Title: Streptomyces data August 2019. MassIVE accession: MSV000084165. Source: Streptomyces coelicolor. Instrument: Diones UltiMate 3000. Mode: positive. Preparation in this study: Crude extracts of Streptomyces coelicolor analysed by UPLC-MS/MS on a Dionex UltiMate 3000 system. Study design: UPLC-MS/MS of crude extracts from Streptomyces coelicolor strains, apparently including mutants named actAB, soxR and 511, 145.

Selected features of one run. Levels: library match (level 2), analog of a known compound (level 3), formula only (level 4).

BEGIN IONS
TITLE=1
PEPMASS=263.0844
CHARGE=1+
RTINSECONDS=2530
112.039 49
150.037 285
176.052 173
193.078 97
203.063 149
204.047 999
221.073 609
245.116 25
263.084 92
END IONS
Tentative composition C13H15N2O2S+. Estimated probability 0.78.
Peak assignments: 112.039: C5H6NO2+; 150.037: C8H8NS+; 176.052: C10H10NS+ loss of C3H5NO2; 193.078: C10H13N2S+ loss of C3H2O2; 203.063: C11H11N2S+ loss of C2H4O2; 204.047: C11H10NOS+ loss of C2H5NO; 221.073: C11H13N2OS+ loss of C2H2O; 263.084: C13H15N2O2S+ (precursor)

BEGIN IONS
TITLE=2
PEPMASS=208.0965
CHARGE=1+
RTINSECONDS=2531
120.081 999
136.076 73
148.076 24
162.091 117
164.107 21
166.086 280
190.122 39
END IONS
[M+H]+ of N-acetylphenylalanine (C11H13NO3); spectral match. CC(=O)NC(Cc1ccccc1)C(=O)O.
Peak assignments: 120.081: C8H10N+ phenylalanine immonium; 162.091: C10H12NO+ loss of CH2O2; 166.086: C9H12NO2+ loss of C2H2O

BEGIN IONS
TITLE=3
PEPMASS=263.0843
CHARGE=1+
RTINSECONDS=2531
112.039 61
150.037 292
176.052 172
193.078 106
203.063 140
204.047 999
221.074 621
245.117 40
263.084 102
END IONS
Tentative composition C13H15N2O2S+. Estimated probability 0.78.
Peak assignments: 112.039: C5H6NO2+; 150.037: C8H8NS+; 176.052: C10H10NS+ loss of C3H5NO2; 193.078: C10H13N2S+ loss of C3H2O2; 203.063: C11H11N2S+ loss of C2H4O2; 204.047: C11H10NOS+ loss of C2H5NO; 221.074: C11H13N2OS+ loss of C2H2O; 263.084: C13H15N2O2S+ (precursor)

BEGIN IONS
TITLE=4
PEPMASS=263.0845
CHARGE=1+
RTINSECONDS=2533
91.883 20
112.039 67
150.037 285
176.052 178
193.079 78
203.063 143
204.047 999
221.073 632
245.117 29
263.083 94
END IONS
Tentative composition C13H15N2O2S+. Estimated probability 0.78.
Peak assignments: 112.039: C5H6NO2+; 150.037: C8H8NS+; 176.052: C10H10NS+ loss of C3H5NO2; 193.079: C10H13N2S+ loss of C3H2O2; 203.063: C11H11N2S+ loss of C2H4O2; 204.047: C11H10NOS+ loss of C2H5NO; 221.073: C11H13N2OS+ loss of C2H2O; 263.083: C13H15N2O2S+ (precursor)

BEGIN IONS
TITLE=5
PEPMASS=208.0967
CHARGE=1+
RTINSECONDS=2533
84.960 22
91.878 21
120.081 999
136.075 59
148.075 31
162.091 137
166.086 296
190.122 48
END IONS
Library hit: N-acetylphenylalanine; C11H13NO3; [M+H]+; CC(=O)NC(Cc1ccccc1)C(=O)O.
Peak assignments: 120.081: C8H10N+ phenylalanine immonium; 162.091: C10H12NO+ loss of CH2O2; 166.086: C9H12NO2+ loss of C2H2O

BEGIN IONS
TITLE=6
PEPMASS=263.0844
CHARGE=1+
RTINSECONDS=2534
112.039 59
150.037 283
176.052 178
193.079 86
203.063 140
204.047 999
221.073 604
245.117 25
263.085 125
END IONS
Tentative composition C13H15N2O2S+. Estimated probability 0.78.
Peak assignments: 112.039: C5H6NO2+; 150.037: C8H8NS+; 176.052: C10H10NS+ loss of C3H5NO2; 193.079: C10H13N2S+ loss of C3H2O2; 203.063: C11H11N2S+ loss of C2H4O2; 204.047: C11H10NOS+ loss of C2H5NO; 221.073: C11H13N2OS+ loss of C2H2O; 263.085: C13H15N2O2S+ (precursor)

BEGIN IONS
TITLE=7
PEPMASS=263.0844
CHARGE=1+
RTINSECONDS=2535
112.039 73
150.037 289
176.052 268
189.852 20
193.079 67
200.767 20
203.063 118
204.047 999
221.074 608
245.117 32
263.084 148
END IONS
Tentative composition C13H15N2O2S+. Estimated probability 0.78.
Peak assignments: 112.039: C5H6NO2+; 150.037: C8H8NS+; 176.052: C10H10NS+ loss of C3H5NO2; 193.079: C10H13N2S+ loss of C3H2O2; 203.063: C11H11N2S+ loss of C2H4O2; 204.047: C11H10NOS+ loss of C2H5NO; 221.074: C11H13N2OS+ loss of C2H2O; 263.084: C13H15N2O2S+ (precursor)

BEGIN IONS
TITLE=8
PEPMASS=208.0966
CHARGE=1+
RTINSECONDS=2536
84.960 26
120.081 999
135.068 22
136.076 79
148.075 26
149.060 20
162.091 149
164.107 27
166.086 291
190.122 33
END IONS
N-acetylphenylalanine, C11H13NO3, [M+H]+, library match (level 2). SMILES CC(=O)NC(Cc1ccccc1)C(=O)O.
Peak assignments: 120.081: C8H10N+ phenylalanine immonium; 149.060: C9H9O2+ loss of C2H5NO; 162.091: C10H12NO+ loss of CH2O2; 166.086: C9H12NO2+ loss of C2H2O

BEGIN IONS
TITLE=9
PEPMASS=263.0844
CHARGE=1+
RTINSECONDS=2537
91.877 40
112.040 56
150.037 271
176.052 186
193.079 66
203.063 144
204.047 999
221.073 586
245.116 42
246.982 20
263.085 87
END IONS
Tentative composition C13H15N2O2S+. Estimated probability 0.78.
Peak assignments: 112.040: C5H6NO2+; 150.037: C8H8NS+; 176.052: C10H10NS+ loss of C3H5NO2; 193.079: C10H13N2S+ loss of C3H2O2; 203.063: C11H11N2S+ loss of C2H4O2; 204.047: C11H10NOS+ loss of C2H5NO; 221.073: C11H13N2OS+ loss of C2H2O; 263.085: C13H15N2O2S+ (precursor)

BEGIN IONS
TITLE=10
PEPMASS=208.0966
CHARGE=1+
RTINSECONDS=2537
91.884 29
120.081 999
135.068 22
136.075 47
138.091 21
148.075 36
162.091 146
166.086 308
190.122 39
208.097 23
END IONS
Neutral formula C11H13NO3 ([M+H]+); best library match N-acetylphenylalanine, SMILES CC(=O)NC(Cc1ccccc1)C(=O)O.
Peak assignments: 120.081: C8H10N+ phenylalanine immonium; 162.091: C10H12NO+ loss of CH2O2; 166.086: C9H12NO2+ loss of C2H2O; 208.097: C11H14NO3+ (precursor)

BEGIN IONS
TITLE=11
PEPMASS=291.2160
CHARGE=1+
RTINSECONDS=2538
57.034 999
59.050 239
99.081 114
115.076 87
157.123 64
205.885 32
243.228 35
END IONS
Ion C15H31O5+, likely [M+H]+ of C15H30O5; structure open. Likely class: Organooxygen compounds. Estimated probability 0.91.
Peak assignments: 57.034: C3H5O+; 59.050: C3H7O+; 99.081: C6H11O+; 115.076: C6H11O2+; 157.123: C9H17O2+
Structure candidates, most likely first: C=CCOCC(C)OCC(C)OCC(C)OCC(C)O as [M+H]+ 0.34; 2-[2-[2-(2-prop-2-enoxypropoxy)propoxy]propoxy]propan-1-ol, C=CCOC(C)COC(C)COC(C)COC(C)CO as [M+H]+ 0.12; PPG (5), CC(O)COC(C)COC(C)COC(C)COC(C)CO as [M+H-H2O]+ 0.07; something else 0.47

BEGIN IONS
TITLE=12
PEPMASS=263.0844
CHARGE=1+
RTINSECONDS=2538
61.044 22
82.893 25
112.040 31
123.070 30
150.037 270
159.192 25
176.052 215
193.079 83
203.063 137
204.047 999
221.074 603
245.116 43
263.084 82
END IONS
Tentative composition C13H15N2O2S+. Estimated probability 0.78.
Peak assignments: 150.037: C8H8NS+; 176.052: C10H10NS+ loss of C3H5NO2; 193.079: C10H13N2S+ loss of C3H2O2; 203.063: C11H11N2S+ loss of C2H4O2; 204.047: C11H10NOS+ loss of C2H5NO; 221.074: C11H13N2OS+ loss of C2H2O; 263.084: C13H15N2O2S+ (precursor)

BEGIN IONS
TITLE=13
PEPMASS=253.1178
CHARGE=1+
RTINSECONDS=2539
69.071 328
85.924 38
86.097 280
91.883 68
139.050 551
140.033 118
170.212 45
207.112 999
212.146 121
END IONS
Ion C12H17N2O4+, likely [M+H]+ of C12H16N2O4; structure open. Likely class: Carboxylic acids and derivatives. Estimated probability 0.99.
Peak assignments: 69.071: C5H9+; 86.097: C5H12N+; 139.050: C6H7N2O2+; 140.033: C6H6NO3+; 207.112: C11H15N2O2+ loss of CH2O2
Structure candidates for C12H16N2O4 [M+H]+, most likely first: CCC(C)C(NC(=O)c1ncccc1O)C(=O)O 0.44; CCC(C)C(NC(=O)c1ccc[nH]c1=O)C(=O)O 0.04; something else 0.52

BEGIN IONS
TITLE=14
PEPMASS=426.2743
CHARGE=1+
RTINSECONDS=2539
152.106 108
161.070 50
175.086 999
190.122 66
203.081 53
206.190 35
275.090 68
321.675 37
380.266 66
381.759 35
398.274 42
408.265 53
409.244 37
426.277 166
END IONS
The ion is C25H36N3O3+. Estimated probability 0.97.
Peak assignments: 152.106: C9H14NO+; 161.070: C9H9N2O+; 175.086: C10H11N2O+; 190.122: C12H16NO+; 203.081: C11H11N2O2+; 380.266: C24H34N3O+ loss of CH2O2; 408.265: C25H34N3O2+ loss of H2O; 426.277: C25H36N3O3+ (precursor)

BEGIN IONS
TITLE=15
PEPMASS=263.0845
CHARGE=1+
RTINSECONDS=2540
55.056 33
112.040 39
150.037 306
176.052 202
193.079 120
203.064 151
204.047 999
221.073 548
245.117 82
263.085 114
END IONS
Tentative composition C13H15N2O2S+. Estimated probability 0.78.
Peak assignments: 150.037: C8H8NS+; 176.052: C10H10NS+ loss of C3H5NO2; 193.079: C10H13N2S+ loss of C3H2O2; 203.064: C11H11N2S+ loss of C2H4O2; 204.047: C11H10NOS+ loss of C2H5NO; 221.073: C11H13N2OS+ loss of C2H2O; 263.085: C13H15N2O2S+ (precursor)

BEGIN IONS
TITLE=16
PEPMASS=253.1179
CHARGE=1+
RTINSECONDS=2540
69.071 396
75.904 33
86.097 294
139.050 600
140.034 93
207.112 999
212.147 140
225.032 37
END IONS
Ion C12H17N2O4+, likely [M+H]+ of C12H16N2O4; structure open. Estimated probability 0.99.
Peak assignments: 69.071: C5H9+; 86.097: C5H12N+; 139.050: C6H7N2O2+; 140.034: C6H6NO3+; 207.112: C11H15N2O2+ loss of CH2O2
Structure candidates for C12H16N2O4 [M+H]+, most likely first: CCC(C)C(NC(=O)c1ncccc1O)C(=O)O 0.44; CCC(C)C(NC(=O)c1ccc[nH]c1=O)C(=O)O 0.04; something else 0.52

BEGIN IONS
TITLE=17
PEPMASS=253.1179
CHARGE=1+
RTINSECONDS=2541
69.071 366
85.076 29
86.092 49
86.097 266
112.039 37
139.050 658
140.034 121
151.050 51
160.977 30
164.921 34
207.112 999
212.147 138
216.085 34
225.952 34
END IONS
Ion C12H17N2O4+, likely [M+H]+ of C12H16N2O4; structure open. Likely class: Carboxylic acids and derivatives. Estimated probability 0.97.
Peak assignments: 69.071: C5H9+; 86.097: C5H12N+; 139.050: C6H7N2O2+; 140.034: C6H6NO3+; 151.050: C7H7N2O2+; 207.112: C11H15N2O2+ loss of CH2O2
Structure candidates for C12H16N2O4 [M+H]+, most likely first: CCC(C)C(NC(=O)c1ncccc1O)C(=O)O 0.44; CCC(C)C(NC(=O)c1ccc[nH]c1=O)C(=O)O 0.04; something else 0.52

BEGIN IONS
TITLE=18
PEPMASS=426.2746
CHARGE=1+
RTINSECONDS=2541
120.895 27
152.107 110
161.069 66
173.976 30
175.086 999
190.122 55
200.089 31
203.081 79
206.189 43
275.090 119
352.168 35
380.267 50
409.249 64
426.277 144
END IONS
The ion is C25H36N3O3+. Estimated probability 0.97.
Peak assignments: 152.107: C9H14NO+; 161.069: C9H9N2O+; 175.086: C10H11N2O+; 190.122: C12H16NO+; 203.081: C11H11N2O2+; 206.189: C14H24N+; 380.267: C24H34N3O+ loss of CH2O2; 409.249: C25H33N2O3+ loss of NH3; 426.277: C25H36N3O3+ (precursor)

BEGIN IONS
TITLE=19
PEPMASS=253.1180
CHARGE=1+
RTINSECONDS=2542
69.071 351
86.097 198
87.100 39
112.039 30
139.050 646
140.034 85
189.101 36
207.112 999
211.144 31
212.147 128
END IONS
Ion C12H17N2O4+, likely [M+H]+ of C12H16N2O4; structure open. Likely class: Carboxylic acids and derivatives. Estimated probability 0.99.
Peak assignments: 69.071: C5H9+; 86.097: C5H12N+; 139.050: C6H7N2O2+; 140.034: C6H6NO3+; 207.112: C11H15N2O2+ loss of CH2O2
Structure candidates for C12H16N2O4 [M+H]+, most likely first: CCC(C)C(NC(=O)c1ncccc1O)C(=O)O 0.44; CCC(C)C(NC(=O)c1ccc[nH]c1=O)C(=O)O 0.04; something else 0.52

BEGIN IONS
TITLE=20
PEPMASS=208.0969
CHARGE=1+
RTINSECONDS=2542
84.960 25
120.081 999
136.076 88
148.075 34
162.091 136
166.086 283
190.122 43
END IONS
C11H13NO3, seen as [M+H]+. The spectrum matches N-acetylphenylalanine, CC(=O)NC(Cc1ccccc1)C(=O)O (MSI level 2).
Peak assignments: 120.081: C8H10N+ phenylalanine immonium; 162.091: C10H12NO+ loss of CH2O2; 166.086: C9H12NO2+ loss of C2H2O

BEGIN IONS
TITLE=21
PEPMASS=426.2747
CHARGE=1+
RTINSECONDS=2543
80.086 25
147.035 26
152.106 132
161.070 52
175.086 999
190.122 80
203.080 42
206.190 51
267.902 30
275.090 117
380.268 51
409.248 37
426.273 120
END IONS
The ion is C25H36N3O3+. Estimated probability 0.97.
Peak assignments: 152.106: C9H14NO+; 161.070: C9H9N2O+; 175.086: C10H11N2O+; 190.122: C12H16NO+; 203.080: C11H11N2O2+; 206.190: C14H24N+; 380.268: C24H34N3O+ loss of CH2O2; 426.273: C25H36N3O3+ (precursor)

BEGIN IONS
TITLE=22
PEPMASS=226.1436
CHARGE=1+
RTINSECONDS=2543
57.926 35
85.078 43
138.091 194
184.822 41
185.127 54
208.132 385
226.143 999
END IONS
Ion C12H20NO3+, likely [M+H]+ of C12H19NO3; structure open. Estimated probability 0.94.
Peak assignments: 138.091: C8H12NO+ loss of C4H8O2; 208.132: C12H18NO2+ loss of H2O; 226.143: C12H20NO3+ (precursor)

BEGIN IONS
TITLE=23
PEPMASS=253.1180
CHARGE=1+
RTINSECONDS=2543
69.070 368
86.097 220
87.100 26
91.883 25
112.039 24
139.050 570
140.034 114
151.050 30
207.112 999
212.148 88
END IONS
Ion C12H17N2O4+, likely [M+H]+ of C12H16N2O4; structure open. Estimated probability 0.95.
Peak assignments: 69.070: C5H9+; 86.097: C5H12N+; 139.050: C6H7N2O2+; 140.034: C6H6NO3+; 207.112: C11H15N2O2+ loss of CH2O2
Structure candidates for C12H16N2O4 [M+H]+, most likely first: CCC(C)C(NC(=O)c1ncccc1O)C(=O)O 0.16; something else 0.84

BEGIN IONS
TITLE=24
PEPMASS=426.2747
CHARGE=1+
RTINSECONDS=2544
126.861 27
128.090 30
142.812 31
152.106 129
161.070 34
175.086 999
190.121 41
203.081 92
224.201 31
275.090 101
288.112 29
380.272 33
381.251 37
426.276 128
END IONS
The ion is C25H36N3O3+. Estimated probability 0.97.
Peak assignments: 152.106: C9H14NO+; 175.086: C10H11N2O+; 190.121: C12H16NO+; 203.081: C11H11N2O2+; 426.276: C25H36N3O3+ (precursor)

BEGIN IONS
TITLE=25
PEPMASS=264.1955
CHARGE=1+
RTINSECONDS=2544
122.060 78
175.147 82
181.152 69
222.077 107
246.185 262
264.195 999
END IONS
Ion C16H26NO2+, likely [M+H]+ of C16H25NO2; structure open. Estimated probability 0.91.
Peak assignments: 122.060: C7H8NO+; 175.147: C13H19+ loss of C3H7NO2; 246.185: C16H24NO+ loss of H2O; 264.195: C16H26NO2+ (precursor)
Structure candidates for C16H25NO2 [M+H]+, most likely first: Fawcettimine, CC1CC2CC(=O)C3CCCN4CCCC23C4(O)C1 0.28; Lycodoline, CC1CC2CC(=O)C3CCCN4CCCC2(O)C34C1 0.16; Annofoline, CC1CC23C4CCCN2CCCC3C(CC4O)C1=O 0.06; something else 0.50

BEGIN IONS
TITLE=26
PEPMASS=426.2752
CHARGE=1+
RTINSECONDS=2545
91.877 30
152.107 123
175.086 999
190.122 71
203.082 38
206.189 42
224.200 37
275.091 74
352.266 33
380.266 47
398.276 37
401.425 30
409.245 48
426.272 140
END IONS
The ion is C25H36N3O3+. Estimated probability 0.97.
Peak assignments: 152.107: C9H14NO+; 175.086: C10H11N2O+; 190.122: C12H16NO+; 206.189: C14H24N+; 380.266: C24H34N3O+ loss of CH2O2; 409.245: C25H33N2O3+ loss of NH3; 426.272: C25H36N3O3+ (precursor)

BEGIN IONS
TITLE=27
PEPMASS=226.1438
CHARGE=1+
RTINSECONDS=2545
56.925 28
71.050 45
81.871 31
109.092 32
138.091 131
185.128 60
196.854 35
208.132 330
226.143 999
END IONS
Ion C12H20NO3+, likely [M+H]+ of C12H19NO3; structure open. Estimated probability 0.95.
Peak assignments: 71.050: C4H7O+; 138.091: C8H12NO+ loss of C4H8O2; 208.132: C12H18NO2+ loss of H2O; 226.143: C12H20NO3+ (precursor)

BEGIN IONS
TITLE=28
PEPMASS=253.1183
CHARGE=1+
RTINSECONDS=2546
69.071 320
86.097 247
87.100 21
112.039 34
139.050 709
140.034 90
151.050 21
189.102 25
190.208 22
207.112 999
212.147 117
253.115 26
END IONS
Ion C12H17N2O4+, likely [M+H]+ of C12H16N2O4; structure open. Estimated probability 0.99.
Peak assignments: 69.071: C5H9+; 86.097: C5H12N+; 139.050: C6H7N2O2+; 140.034: C6H6NO3+; 207.112: C11H15N2O2+ loss of CH2O2; 253.115: C12H17N2O4+ (precursor)
Structure candidates for C12H16N2O4 [M+H]+, most likely first: CCC(C)C(NC(=O)c1ncccc1O)C(=O)O 0.44; CCC(C)C(NC(=O)c1ccc[nH]c1=O)C(=O)O 0.04; something else 0.52

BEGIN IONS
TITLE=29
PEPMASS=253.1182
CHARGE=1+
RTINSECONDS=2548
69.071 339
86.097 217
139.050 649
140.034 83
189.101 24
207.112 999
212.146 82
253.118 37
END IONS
Ion C12H17N2O4+, likely [M+H]+ of C12H16N2O4; structure open. Estimated probability 0.99.
Peak assignments: 69.071: C5H9+; 86.097: C5H12N+; 139.050: C6H7N2O2+; 140.034: C6H6NO3+; 207.112: C11H15N2O2+ loss of CH2O2; 253.118: C12H17N2O4+ (precursor)
Structure candidates for C12H16N2O4 [M+H]+, most likely first: CCC(C)C(NC(=O)c1ncccc1O)C(=O)O 0.44; CCC(C)C(NC(=O)c1ccc[nH]c1=O)C(=O)O 0.04; something else 0.52

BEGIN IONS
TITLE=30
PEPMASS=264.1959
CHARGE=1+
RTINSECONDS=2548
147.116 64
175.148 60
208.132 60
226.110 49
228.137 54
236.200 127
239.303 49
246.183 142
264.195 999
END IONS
Ion C16H26NO2+, likely [M+H]+ of C16H25NO2; structure open. Estimated probability 0.89.
Peak assignments: 147.116: C11H15+; 175.148: C13H19+ loss of C3H7NO2; 208.132: C12H18NO2+ loss of C4H8; 236.200: C15H26NO+ loss of CO; 246.183: C16H24NO+ loss of H2O; 264.195: C16H26NO2+ (precursor)
Structure candidates for C16H25NO2 [M+H]+, most likely first: Fawcettimine, CC1CC2CC(=O)C3CCCN4CCCC23C4(O)C1 0.20; Lycodoline, CC1CC2CC(=O)C3CCCN4CCCC2(O)C34C1 0.16; CC1CC(O)C23CCCN4CCCC42C(=O)CC3C1 0.06; something else 0.58

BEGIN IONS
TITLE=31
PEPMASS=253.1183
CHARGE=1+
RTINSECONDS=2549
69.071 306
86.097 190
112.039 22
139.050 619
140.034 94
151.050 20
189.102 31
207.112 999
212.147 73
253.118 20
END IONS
Ion C12H17N2O4+, likely [M+H]+ of C12H16N2O4; structure open. Estimated probability 0.95.
Peak assignments: 69.071: C5H9+; 86.097: C5H12N+; 139.050: C6H7N2O2+; 140.034: C6H6NO3+; 207.112: C11H15N2O2+ loss of CH2O2; 253.118: C12H17N2O4+ (precursor)
Structure candidates for C12H16N2O4 [M+H]+, most likely first: CCC(C)C(NC(=O)c1ncccc1O)C(=O)O 0.16; something else 0.84

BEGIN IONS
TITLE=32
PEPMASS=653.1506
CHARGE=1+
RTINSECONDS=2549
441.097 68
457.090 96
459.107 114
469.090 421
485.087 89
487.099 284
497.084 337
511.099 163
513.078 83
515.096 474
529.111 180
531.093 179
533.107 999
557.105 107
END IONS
Ion C32H29O15+, likely [M+H]+ of C32H28O15; structure open. Estimated probability 0.95.
Peak assignments: 441.097: C26H17O7+; 457.090: C26H17O8+; 459.107: C26H19O8+; 469.090: C27H17O8+; 485.087: C27H17O9+; 487.099: C27H19O9+; 511.099: C29H19O9+; 515.096: C28H19O10+; 529.111: C29H21O10+; 531.093: C28H19O11+; 533.107: C28H21O11+; 557.105: C30H21O11+ loss of C2H8O4
Structure candidates for C32H28O15 [M+H]+, most likely first: CC(=O)OC12CC(C(=O)c3c1cc1c(c3O)C(C)OC(CC(=O)O)C1)c1c(O)c3c(c(O)c12)C(O)=C(CC(O)CC(=O)O)C(=O)C3=O 0.24; something else 0.76

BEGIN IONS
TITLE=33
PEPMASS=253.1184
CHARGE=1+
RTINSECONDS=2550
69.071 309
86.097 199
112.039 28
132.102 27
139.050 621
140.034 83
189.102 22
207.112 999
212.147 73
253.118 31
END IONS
Ion C12H17N2O4+, likely [M+H]+ of C12H16N2O4; structure open. Estimated probability 0.99.
Peak assignments: 69.071: C5H9+; 86.097: C5H12N+; 139.050: C6H7N2O2+; 140.034: C6H6NO3+; 207.112: C11H15N2O2+ loss of CH2O2; 253.118: C12H17N2O4+ (precursor)
Structure candidates for C12H16N2O4 [M+H]+, most likely first: CCC(C)C(NC(=O)c1ncccc1O)C(=O)O 0.44; CCC(C)C(NC(=O)c1ccc[nH]c1=O)C(=O)O 0.04; something else 0.52
